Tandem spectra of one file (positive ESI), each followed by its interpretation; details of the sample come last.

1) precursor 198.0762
strong (>30%): 123.0440 [C7H7O2+ loss of C2H5NO2] 184.0607 [C8H10NO4+ loss of CH2]
medium (5-30%): 95.0492 [C6H7O+] 100.0246 138.0550 [C7H8NO2+ loss of C2H4O2] 140.0706 [C7H10NO2+ loss of C2H2O2] 152.0710 [C8H10NO2+ loss of CH2O2] 166.0498 [C8H8NO3+ loss of CH4O] 180.0657 [C9H10NO3+ loss of H2O] 198.0762 [C9H12NO4+ (precursor)]
Ion formula C9H12NO4+; adduct and structure open. RT 35 s.

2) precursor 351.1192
strong (>30%): 180.0657 [C9H10NO3+] 198.0762 [C9H12NO4+] 333.1079 [C16H17N2O6+ loss of H2O]
medium (5-30%): 194.0815 [C10H12NO3+] 274.0940 [C14H14N2O4+•] 287.1039 [C15H15N2O4+ loss of CH2O2 + H2O] 302.0898 [C15H14N2O5+•] 303.0983 [C15H15N2O5+ loss of CH4O2] 315.0973 [C16H15N2O5+ loss of 2 H2O] 351.1189 [C16H19N2O7+ (precursor)]
Ion formula C16H19N2O7+; adduct and structure open. RT 127 s.

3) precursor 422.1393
strong (>30%): 255.1127 [C15H15N2O2+] 283.1078 [C16H15N2O3+] 301.1178 [C16H17N2O4+]
medium (5-30%): 197.1175 [C11H17O3+] 207.1385 [C13H19O2+] 224.0704 225.1488 [C13H21O3+] 226.0730 227.1183 [C14H15N2O+] 241.0976 [C14H13N2O2+]
Ion formula C19H24N3O6S+; adduct and structure open. Class: Carboxylic acids and derivatives. RT 121 s.

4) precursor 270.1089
strong (>30%): 137.0710 [C7H9N2O+] 202.0709 [C8H12NO5+ loss of C3H4N2]
medium (5-30%): 86.0602 [C4H8NO+] 109.0761 [C6H9N2+] 112.0758 [C6H10NO+] 156.0656 [C7H10NO3+] 184.0605 [C8H10NO4+ loss of C3H6N2O] 270.1091 [C11H16N3O5+ (precursor)]
Formula C11H15N3O5 ([M+H]+), rings plus double bonds: 6. No structure assigned. RT 50 s.

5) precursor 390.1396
strong (>30%): 85.0287 [C4H5O2+] 109.0284 [C6H5O2+] 127.0388 [C6H7O3+] 142.0863 184.0971 [C9H14NO3+] 193.1221 [C12H17O2+] 208.0968 [C11H14NO3+] 250.1073 [C13H16NO4+]
medium (5-30%): 81.0336 [C5H5O+] 97.0285 [C5H5O2+]
Precursor ion composition C16H24NO10+; no structure assigned. RT 123 s.

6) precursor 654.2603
strong (>30%): 131.0492 [C9H7O+] 163.0755 [C10H11O2+]
medium (5-30%): 97.0285 [C5H5O2+] 103.0543 [C8H7+] 115.0392 [C5H7O3+] 133.0496 [C5H9O4+]
weak (<5%): 85.0285 [C4H5O2+] 87.0442 [C4H7O2+]
Likely formula C27H40O17 ([M+NH4]+, ion C27H44NO17+). Class: Fatty Acyls. RT 92 s.
Structure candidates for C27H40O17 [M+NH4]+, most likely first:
  COc1cc(C=CCOC2OC(COC3OCC(O)(CO)C3O)C(O)C(O)C2O)ccc1OC1OC(CO)C(O)C(O)C1O (in silico): 0.05
  COc1cc(C=CCOC2OC(CO)C(O)C(O)C2O)ccc1OC1OC(CO)C(O)C(OC2OCC(O)(CO)C2O)C1O (in silico): 0.04
  COc1cc(C=CCOC2OC(CO)C(O)C(O)C2O)ccc1OC1OC(COC2OCC(O)(CO)C2O)C(O)C(O)C1O (in silico): 0.03
  COc1cc(C=CCOC2OC(CO)C(O)C(O)C2O)ccc1OC1OC(CO)C(O)C(O)C1OC1OCC(O)(CO)C1O (in silico): 0.03
  none of these: 0.85

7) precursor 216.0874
strong (>30%): 123.0441 [C7H7O2+ loss of C2H7NO3] 184.0606 [C8H10NO4+ loss of CH4O]
medium (5-30%): 95.0492 [C6H7O+] 110.0603 [C6H8NO+] 138.0553 [C7H8NO2+ loss of C2H6O3] 140.0706 [C7H10NO2+ loss of C2H4O3] 198.0762 [C9H12NO4+ loss of H2O]
Ion formula C9H14NO5+; adduct and structure open. RT 33 s.

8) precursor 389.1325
strong (>30%): 313.1156 [C15H18N2NaO4+ loss of C2H4O3] 357.1060 [C16H18N2NaO6+ loss of CH4O] 389.1331 [C17H22N2NaO7+ (precursor)]
medium (5-30%): 339.0948
weak (<5%): 141.1020 [C7H13N2O+]
Likely formula C17H22N2O7 ([M+Na]+, ion C17H22N2NaO7+). This ion alone may not settle the call. RT 109 s.

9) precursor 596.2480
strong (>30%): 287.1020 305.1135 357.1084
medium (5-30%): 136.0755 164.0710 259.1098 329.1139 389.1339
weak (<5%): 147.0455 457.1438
Unknown. RT 145 s.

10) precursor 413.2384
strong (>30%): 117.0910 [C6H13O2+] 194.0812 226.1073 251.1854 [C12H27O5+]
medium (5-30%): 85.0284 [C4H5O2+] 145.0500 [C6H9O4+] 152.0709 170.0806 175.1329 [C9H19O3+] 182.0817
Likely formula C18H36O10 ([M+H]+, ion C18H37O10+). RT 129 s.

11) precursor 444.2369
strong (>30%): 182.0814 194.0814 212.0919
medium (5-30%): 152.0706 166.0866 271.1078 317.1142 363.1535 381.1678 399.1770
No confident match or formula. RT 100 s.

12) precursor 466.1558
strong (>30%): 87.0442 [C4H7O2+] 97.0285 [C5H5O2+] 115.0390 [C5H7O3+] 133.0495 [C5H9O4+] 155.0339 [C7H7O4+]
medium (5-30%): 85.0285 [C4H5O2+] 137.0233 [C7H5O3+] 145.0491 [C6H9O4+] 150.0766 [C5H12NO4+]
weak (<5%): 241.0734
Ion formula C18H28NO13+; adduct and structure open. RT 64 s.

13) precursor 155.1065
strong (>30%): 109.1012 [C8H13+ loss of CH2O2] 137.0711 137.0960 [C9H13O+ loss of H2O]
medium (5-30%): 87.0441 [C4H7O2+ loss of C5H8] 95.0856 [C7H11+ loss of C2H4O2] 97.0650 [C6H9O+ loss of C3H6O] 99.0441 [C5H7O2+ loss of C4H8] 113.0598 [C6H9O2+ loss of C3H6] 113.9637 155.1067 [C9H15O2+ (precursor)]
Likely formula C9H14O2 ([M+H]+, ion C9H15O2+). RT 85 s.
Structure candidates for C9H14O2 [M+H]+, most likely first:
  2-nonen-4-olide, CCCCCC1C=CC(=O)O1: 0.43
  2-butan-2-yl-2,3-dihydropyran-6-one, CCC(C)C1CC=CC(=O)O1: 0.05
  2-butyl-3-methyl-2H-furan-5-one, CCCCC1OC(=O)C=C1C: 0.03
  none of these: 0.49

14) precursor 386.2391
strong (>30%): 131.1067 [C7H15O2+] 207.1593 [C10H23O4+]
medium (5-30%): 85.0287 [C4H5O2+] 117.0907 [C6H13O2+]
Likely formula C16H32O9 ([M+NH4]+, ion C16H36NO9+). RT 126 s.

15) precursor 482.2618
strong (>30%): 85.0285 [C4H5O2+] 93.0700 [C7H9+] 97.0285 [C5H5O2+] 107.0856 [C8H11+] 115.0390 [C5H7O3+] 133.0496 [C5H9O4+] 135.1169 [C10H15+]
medium (5-30%): 87.0442 [C4H7O2+] 145.0496 [C6H9O4+] 153.1275 [C10H17O+]
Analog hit: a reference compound | CC(O)C=CC1C(C)CC(OC2OC(COC3OCC(O)(CO)C3O)C(O)C(O)C2O)CC1(C)C | [M+NH4]+ | delta -42.0470 | -C3H6. That gives C21H36O11 ([M+NH4]+). The link is tentative. RT 134 s.

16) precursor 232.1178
strong (>30%): 122.0601 [C7H8NO+] 140.0706 [C7H10NO2+ loss of C3H8O3]
medium (5-30%): 75.0443 [C3H7O2+] 94.0652 [C6H8N+] 96.0444 [C5H6NO+] 112.0757 [C6H10NO+] 154.0863 [C8H12NO2+ loss of C2H6O3] 172.0968 [C8H14NO3+ loss of C2H4O2]
weak (<5%): 190.9860 208.9971
Ion formula C10H18NO5+; adduct and structure open. RT 34 s.

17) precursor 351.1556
strong (>30%): 333.1443 [C17H21N2O5+ loss of H2O]
medium (5-30%): 150.0550 [C8H8NO2+] 257.1283 [C15H17N2O2+ loss of C2H6O4] 258.0995 272.1153 273.1231 [C15H17N2O3+ loss of C2H6O3] 289.1181 [C15H17N2O4+ loss of C2H6O2] 300.1101 [C16H16N2O4+•] 315.1333 [C17H19N2O4+ loss of 2 H2O] 318.1209
Likely formula C17H22N2O6 ([M+H]+, ion C17H23N2O6+). RT 105 s.

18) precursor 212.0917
strong (>30%): 120.0808 [C8H10N+ loss of C2H4O4] 138.0914 [C8H12NO+ loss of C2H2O3] 152.0707 [C8H10NO2+ loss of C2H4O2] 166.0864 [C9H12NO2+ loss of CH2O2] 184.0968 [C9H14NO3+ loss of CO] 194.0812 [C10H12NO3+ loss of H2O] 212.0920 [C10H14NO4+ (precursor)]
medium (5-30%): 148.0753 [C9H10NO+ loss of CH2O2 + H2O] 180.0656 [C9H10NO3+ loss of CH4O] 194.1172
Ion formula C10H14NO4+; adduct and structure open. RT 100 s.

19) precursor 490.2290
strong (>30%): 189.1277 [C13H17O+] 207.1381 [C13H19O2+]
medium (5-30%): 85.0284 [C4H5O2+] 95.0856 [C7H11+] 123.1169 [C9H15+] 127.0391 [C6H7O3+] 145.1013 [C11H13+] 147.1169 [C11H15+] 149.0962 [C10H13O+] 490.2228 [C22H36NO11+ (precursor)]
Likely formula C22H32O11 ([M+NH4]+, ion C22H36NO11+). RT 141 s.

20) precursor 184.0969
strong (>30%): 110.0965 [C7H12N+ loss of C2H2O3] 120.0809 [C8H10N+ loss of CH2O2 + H2O] 138.0914 [C8H12NO+ loss of CH2O2] 166.0864 [C9H12NO2+ loss of H2O] 184.0970 [C9H14NO3+ (precursor)]
medium (5-30%): 93.0700 [C7H9+ loss of C2H5NO3] 95.0730 96.0809 [C6H10N+ loss of C3H4O3] 108.0809 [C7H10N+ loss of C2H4O3] 148.0757 [C9H10NO+ loss of 2 H2O]
Ion formula C9H14NO3+; adduct and structure open. RT 91 s.

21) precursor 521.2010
strong (>30%): 131.0492 [C9H7O+]
medium (5-30%): 103.0543 [C8H7+] 133.0647 [C9H9O+] 137.0599 [C8H9O2+] 161.0600 [C10H9O2+] 163.0755 [C10H11O2+]
weak (<5%): 105.0700 [C8H9+]
Ion formula C26H33O11+; adduct and structure open. RT 121 s.

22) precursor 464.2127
strong (>30%): 85.0286 [C4H5O2+] 127.0390 [C6H7O3+] 145.0496 [C6H9O4+]
medium (5-30%): 91.0391 [C3H7O3+] 97.0285 [C5H5O2+] 105.0699 [C8H9+] 109.0284 [C6H5O2+] 163.0602 [C6H11O5+]
Likely formula C20H30O11 ([M+NH4]+, ion C20H34NO11+). Class: Organooxygen compounds. RT 115 s.
Structure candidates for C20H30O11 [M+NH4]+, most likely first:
  OCC1OC(OCC2OC(OCCc3ccccc3)C(O)C(O)C2O)C(O)C(O)C1O: 0.13
  Phenethyl sophoroside, OCC1OC(OC2C(OCCc3ccccc3)OC(CO)C(O)C2O)C(O)C(O)C1O: 0.07
  none of these: 0.80

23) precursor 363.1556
strong (>30%): 257.1285 [C15H17N2O2+] 285.1232 [C16H17N2O3+ loss of C2H6O3] 303.1336 [C16H19N2O4+ loss of C2H4O2] 331.1286 [C17H19N2O5+ loss of CH4O] 363.1551 [C18H23N2O6+ (precursor)]
medium (5-30%): 124.0755 [C7H10NO+] 242.1046 275.1388 [C15H19N2O3+ loss of C3H4O3] 313.1175 [C17H17N2O4+ loss of CH6O2] 345.1440 [C18H21N2O5+ loss of H2O]
Likely formula C18H22N2O6 ([M+H]+, ion C18H23N2O6+). RT 146 s.

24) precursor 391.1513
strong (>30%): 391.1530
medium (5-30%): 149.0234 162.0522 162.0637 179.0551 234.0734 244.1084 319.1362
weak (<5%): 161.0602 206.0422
Unknown. RT 101 s.

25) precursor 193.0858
strong (>30%): 105.0699 [C8H9+ loss of C3H4O3] 133.0648 [C9H9O+ loss of C2H4O2] 161.0598 [C10H9O2+ loss of CH4O]
medium (5-30%): 91.0543 [C7H7+] 115.0543 [C9H7+ loss of C2H6O3] 193.0855 [C11H13O3+ (precursor)]
Ion formula C11H13O3+; adduct and structure open. Class: Phenols. RT 106 s.

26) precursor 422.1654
strong (>30%): 85.0285 [C4H5O2+] 87.0442 [C4H7O2+] 97.0285 [C5H5O2+] 115.0390 [C5H7O3+] 133.0496 [C5H9O4+]
medium (5-30%): 127.0389 [C6H7O3+] 145.0495 [C6H9O4+] 150.0762 [C5H12NO4+]
weak (<5%): 180.0870 [C6H14NO5+]
Likely formula C17H24O11 ([M+NH4]+, ion C17H28NO11+). Class: Organooxygen compounds. RT 31 s.
Structure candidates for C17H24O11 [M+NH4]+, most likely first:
  OCC1(O)COC(OCC2OC(Oc3ccc(O)cc3)C(O)C(O)C2O)C1O: 0.48
  OCC1OC(Oc2ccc(O)cc2)C(OC2OCC(O)(CO)C2O)C(O)C1O: 0.09
  OCC1(O)COC(OCC2OC(Oc3ccccc3O)C(O)C(O)C2O)C1O: 0.08
  none of these: 0.35

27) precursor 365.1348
strong (>30%): 334.1158 [C16H18N2O6+•] 365.1346 [C17H21N2O7+ (precursor)]
medium (5-30%): 301.0818 [C15H13N2O5+ loss of C2H8O2] 306.1205 319.1283 [C16H19N2O5+ loss of CH2O2] 335.1238 [C16H19N2O6+ loss of CH2O]
weak (<5%): 273.0867 [C14H13N2O4+ loss of C3H8O3] 290.1038 318.0951 318.1216
Tentative composition C17H21N2O7+. RT 107 s.

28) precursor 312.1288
strong (>30%): 150.0763 [C5H12NO4+]
medium (5-30%): 85.0286 [C4H5O2+] 87.0442 [C4H7O2+] 97.0286 [C5H5O2+] 115.0392 [C5H7O3+] 115.0755 [C6H11O2+] 132.0658 133.0494 [C5H9O4+] 133.0861 [C6H13O3+] 180.0878
Formula only (level 4): ion C11H22NO9+; adduct uncertain. RT 32 s.

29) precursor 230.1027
strong (>30%): 152.0707 [C8H10NO2+ loss of C2H6O3] 198.0761 [C9H12NO4+ loss of CH4O] 212.0919 [C10H14NO4+ loss of H2O]
medium (5-30%): 120.0444 [C7H6NO+] 180.0656 [C9H10NO3+ loss of CH6O2] 184.0969 [C9H14NO3+ loss of CH2O2]
Likely formula C10H15NO5 ([M+H]+, ion C10H16NO5+). RT 100 s.

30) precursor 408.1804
strong (>30%): 162.0220 [C5H8NO3S+] 262.1107 [C11H20NO4S+]
medium (5-30%): 83.0857 [C6H11+] 84.0445 [C4H6NO+] 116.0165 [C4H6NOS+] 144.0114 [C5H6NO2S+] 159.0840 [C8H15OS+] 279.1370 [C11H23N2O4S+] 333.1477 [C14H25N2O5S+ loss of C2H5NO2]
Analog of S-hexyl-glutathione (CCCCCCSCC(NC(=O)CCC(N)C(=O)O)C(=O)NCC(=O)O); mass difference +15.9949, +O. That gives C16H29N3O7S ([M+H]+). The scaffold is a hypothesis. RT 110 s.

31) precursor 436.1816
strong (>30%): 107.0492 [C7H7O+]
medium (5-30%): 87.0441 [C4H7O2+] 97.0285 [C5H5O2+] 115.0390 [C5H7O3+] 133.0496 [C5H9O4+]
weak (<5%): 85.0285 [C4H5O2+] 150.0762 [C5H12NO4+]
Likely formula C18H26O11 ([M+NH4]+, ion C18H30NO11+). RT 33 s.
Structure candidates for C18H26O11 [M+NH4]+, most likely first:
  OCc1ccccc1OC1OC(COC2OCC(O)(CO)C2O)C(O)C(O)C1O: 0.07
  OCc1ccc(OC2OC(COC3OCC(O)(CO)C3O)C(O)C(O)C2O)cc1: 0.07
  OCC1(O)COC(OCC2OC(OCc3ccc(O)cc3)C(O)C(O)C2O)C1O: 0.06
  OCC1OC(OCc2ccc(O)cc2)C(O)C(O)C1(O)C1OCC(O)(CO)C1O: 0.04
  none of these: 0.76

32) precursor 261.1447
strong (>30%): 123.0441 [C7H7O2+] 140.0706 [C7H10NO2+] 184.0605 [C8H10NO4+ loss of C3H11NO] 198.0762 [C9H12NO4+ loss of C2H9NO] 216.0871 [C9H14NO5+ loss of C2H7N]
medium (5-30%): 95.0490 [C6H7O+]
weak (<5%): 145.0349 172.0428 180.0655 [C9H10NO3+ loss of C2H11NO2] 244.0644
Ion formula C11H21N2O5+; adduct and structure open. RT 36 s.

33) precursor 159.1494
strong (>30%): 114.0914 [C6H12NO+ loss of C2H7N]
medium (5-30%): 128.9507 132.0808
weak (<5%): 135.9456
Likely formula C8H18N2O ([M+H]+, ion C8H19N2O+). RT 62 s.

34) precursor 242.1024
strong (>30%): 182.0812 [C9H12NO3+ loss of C2H4O2] 224.0920 [C11H14NO4+ loss of H2O]
medium (5-30%): 167.0579 [C8H9NO3+•] 179.1064 207.1017 209.0680 [C10H11NO4+•] 225.1127 242.1028 [C11H16NO5+ (precursor)]
weak (<5%): 95.0855 [C7H11+] 210.0222
Likely formula C11H15NO5 ([M+H]+, ion C11H16NO5+). RT 121 s.

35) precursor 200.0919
strong (>30%): 168.0657 [C8H10NO3+ loss of CH4O]
medium (5-30%): 94.0652 [C6H8N+] 95.0492 [C6H7O+] 96.0445 [C5H6NO+] 112.0758 [C6H10NO+ loss of C3H4O3] 122.0602 [C7H8NO+ loss of C2H6O3] 140.0706 [C7H10NO2+ loss of C2H4O2] 150.0551 [C8H8NO2+ loss of CH6O2] 182.0814 [C9H12NO3+ loss of H2O]
weak (<5%): 200.0919 [C9H14NO4+ (precursor)]
Ion formula C9H14NO4+; adduct and structure open. RT 41 s.

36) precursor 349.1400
strong (>30%): 303.1335 [C16H19N2O4+ loss of CH2O2] 319.1289 [C16H19N2O5+ loss of CH2O]
medium (5-30%): 231.1128 [C13H15N2O2+] 242.1049 [C14H14N2O2+•] 258.0991 288.1103 291.1335 [C15H19N2O4+ loss of C2H2O2] 331.1285 [C17H19N2O5+ loss of H2O]
weak (<5%): 216.0890 260.1150
Likely formula C17H20N2O6 ([M+H]+, ion C17H21N2O6+). RT 130 s.

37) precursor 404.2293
strong (>30%): 133.1012 [C10H13+] 189.1275 [C13H17O+] 207.1382 [C13H19O2+] 225.1488 [C13H21O3+]
medium (5-30%): 105.0700 [C8H9+] 123.0441 137.0961 147.1169 [C11H15+] 161.1326 [C12H17+] 171.1170 [C13H15+]
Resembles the [M+NH4]+ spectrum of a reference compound (CC(=O)CCC1=C(C)C(OC2OC(CO)C(O)C(O)C2O)C(O)CC1(C)C, m/z 406.2435); the precursor differs by -H2. Likely C19H30O8, observed as [M+NH4]+. The link is tentative. RT 135 s.

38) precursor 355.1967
strong (>30%): 117.0910 [C6H13O2+] 193.1436 [C9H21O4+]
medium (5-30%): 85.0285 [C4H5O2+] 175.1329 [C9H19O3+] 219.0180 237.0290 309.0634 327.0736
Likely formula C15H30O9 ([M+H]+, ion C15H31O9+). RT 103 s.

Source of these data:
Sample origin: Cucumis melo
Mass spectrometer: Q Exactive
This injection: material: leaf 6; treatment: uninoculated control
Dataset: bacterized plants
